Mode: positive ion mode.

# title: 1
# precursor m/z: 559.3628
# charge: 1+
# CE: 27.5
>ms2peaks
93.0704 [100] (C7H9+) | 81.0705 [98] (C6H9+)
227.1276 [96] (C12H19O4+) | 79.0549 [96] (C6H7+)
67.0550 [94] (C5H7+) | 105.0702 [83] (C8H9+)
91.0547 [81] (C7H7+) | 95.0860 [75] (C7H11+)
119.0858 [69] (C9H11+) | 107.0859 [63] (C8H11+)
Result: Composition C33H51O7+; not identified further. Estimated probability 0.96.

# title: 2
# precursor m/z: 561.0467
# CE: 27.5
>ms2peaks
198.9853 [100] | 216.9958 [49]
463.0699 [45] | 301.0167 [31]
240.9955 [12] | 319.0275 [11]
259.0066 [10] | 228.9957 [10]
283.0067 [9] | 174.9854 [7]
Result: No confident match or formula.

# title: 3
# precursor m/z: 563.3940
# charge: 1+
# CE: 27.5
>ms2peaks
67.0550 [100] (C5H7+) | 81.0706 [91] (C6H9+)
545.3834 [70] (C33H53O6+) | 95.0860 [67] (C7H11+)
93.0704 [63] (C7H9+) | 79.0549 [60] (C6H7+)
91.0548 [54] (C7H7+) | 105.0703 [48] (C8H9+)
107.0859 [43] (C8H11+) | 119.0858 [41] (C9H11+)
Result: Composition C33H55O7+; not identified further. Estimated probability 0.96.

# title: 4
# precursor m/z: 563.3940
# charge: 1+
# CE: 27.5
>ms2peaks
67.0550 [100] (C5H7+) | 81.0705 [91] (C6H9+)
95.0860 [68] (C7H11+) | 93.0704 [66] (C7H9+)
545.3831 [63] (C33H53O6+) | 79.0549 [52] (C6H7+)
91.0547 [52] (C7H7+) | 105.0702 [47] (C8H9+)
107.0858 [44] (C8H11+) | 119.0857 [41] (C9H11+)
Result: Composition C33H55O7+; not identified further. Estimated probability 0.98.

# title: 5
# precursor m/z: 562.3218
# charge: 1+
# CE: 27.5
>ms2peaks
365.2323 [100] (C21H33O5+) | 253.1434 [92] (C14H21O4+)
133.1012 [59] (C10H13+) | 81.0705 [58] (C6H9+)
67.0550 [53] (C5H7+) | 91.0548 [46] (C7H7+)
109.1015 [44] (C8H13+) | 105.0703 [40] (C8H9+)
79.0549 [35] (C6H7+) | 93.0704 [30] (C7H9+)
Result: Ion C27H48NO11+, likely [M+NH4]+ of C27H44O11; structure open. Estimated probability 0.99.

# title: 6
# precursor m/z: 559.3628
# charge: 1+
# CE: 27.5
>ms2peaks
559.3620 [100] (C33H51O7+ precursor) | 291.1952 [83] (C18H27O3+)
81.0705 [75] (C6H9+) | 67.0550 [70] (C5H7+)
79.0549 [54] (C6H7+) | 93.0704 [53] (C7H9+)
91.0547 [42] (C7H7+) | 69.0706 [38] (C5H9+)
107.0858 [35] (C8H11+) | 55.0551 [34] (C4H7+)
Result: Composition C33H51O7+; not identified further. Estimated probability 0.94.

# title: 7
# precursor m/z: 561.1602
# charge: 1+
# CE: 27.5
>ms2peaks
415.1021 [100] (C21H19O9+) | 71.0499 [24] (C4H7O+)
85.0291 [22] (C4H5O2+) | 289.0338 [18] (C14H9O7+)
317.0284 [15] (C15H9O8+) | 318.0361 [12] (C15H10O8+•)
319.0438 [6] | 70.0957 [6]
129.0545 [5] (C6H9O3+) | 123.0443 [4]
Result: Ion C27H29O13+, likely [M+H]+ of C27H28O13; structure open. Estimated probability 0.92.

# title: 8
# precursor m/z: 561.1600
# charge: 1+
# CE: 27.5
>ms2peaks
285.0395 [100] (C15H9O6+) | 363.0707 [81] (C17H15O9+)
327.0495 [70] (C17H11O7+) | 231.0287 [61] (C12H7O5+)
429.1184 [54] (C22H21O9+) | 405.0846 [53]
243.0287 [51] (C13H7O5+) | 441.1030 [45] (C19H21O12+)
249.0393 [39] (C12H9O6+) | 273.0396 [38] (C14H9O6+)
Result: Composition C27H29O13+; not identified further. Estimated probability 0.99.

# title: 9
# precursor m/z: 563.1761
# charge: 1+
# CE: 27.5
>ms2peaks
195.0652 [100] (C10H11O4+) | 315.1224 [62] (C18H19O5+)
167.0342 [8] (C8H7O4+) | 180.0418 [5]
198.0524 [3] | 147.0441 [3]
Result: Tentative composition C27H31O13+. Estimated probability 0.82.

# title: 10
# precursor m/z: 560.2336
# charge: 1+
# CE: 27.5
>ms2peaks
153.0182 [100] (C7H5O4+) | 211.1328 [42] (C12H19O3+)
315.0710 [22] (C13H15O9+) | 133.1012 [15] (C10H13+)
151.1117 [12] (C10H15O+) | 229.1435 [12] (C12H21O4+)
171.0288 [12] (C7H7O5+) | 193.1222 [8] (C12H17O2+)
127.0392 [7] (C6H7O3+) | 143.0338 [6] (C6H7O4+)
Result: Ion C25H38NO13+, likely [M+NH4]+ of C25H34O13; structure open. Likely class: Fatty Acyls. Estimated probability 0.99.

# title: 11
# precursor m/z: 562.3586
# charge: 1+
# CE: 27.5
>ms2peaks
267.1591 [100] (C15H23O4+) | 81.0342 [79] (C5H5O+)
459.2738 [51] (C27H39O6+) | 477.2842 [37] (C27H41O7+)
193.1223 [32] (C12H17O2+) | 95.0497 [25] (C6H7O+)
81.0706 [25] (C6H9+) | 91.0547 [25] (C7H7+)
285.1696 [21] (C15H25O5+) | 67.0551 [21] (C5H7+)
Result: Ion C28H52NO10+, likely [M+NH4]+ of C28H48O10; structure open. Estimated probability 0.98.

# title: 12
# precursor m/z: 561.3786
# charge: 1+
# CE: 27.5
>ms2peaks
81.0705 [100] (C6H9+) | 147.1168 [75] (C11H15+)
105.0702 [73] (C8H9+) | 91.0548 [65] (C7H7+)
67.0550 [62] (C5H7+) | 119.0857 [59] (C9H11+)
93.0704 [54] (C7H9+) | 79.0549 [52] (C6H7+)
259.2056 [43] (C18H27O+) | 95.0860 [42] (C7H11+)
Result: Composition C33H53O7+; not identified further. Estimated probability 0.98.

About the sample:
Organism listed for the study: Cheniella glauca
Mass spectrometer: Q Exactive
Dataset: Reference metabolome of Cheniella glauca, several tissues, redundant spectra removed
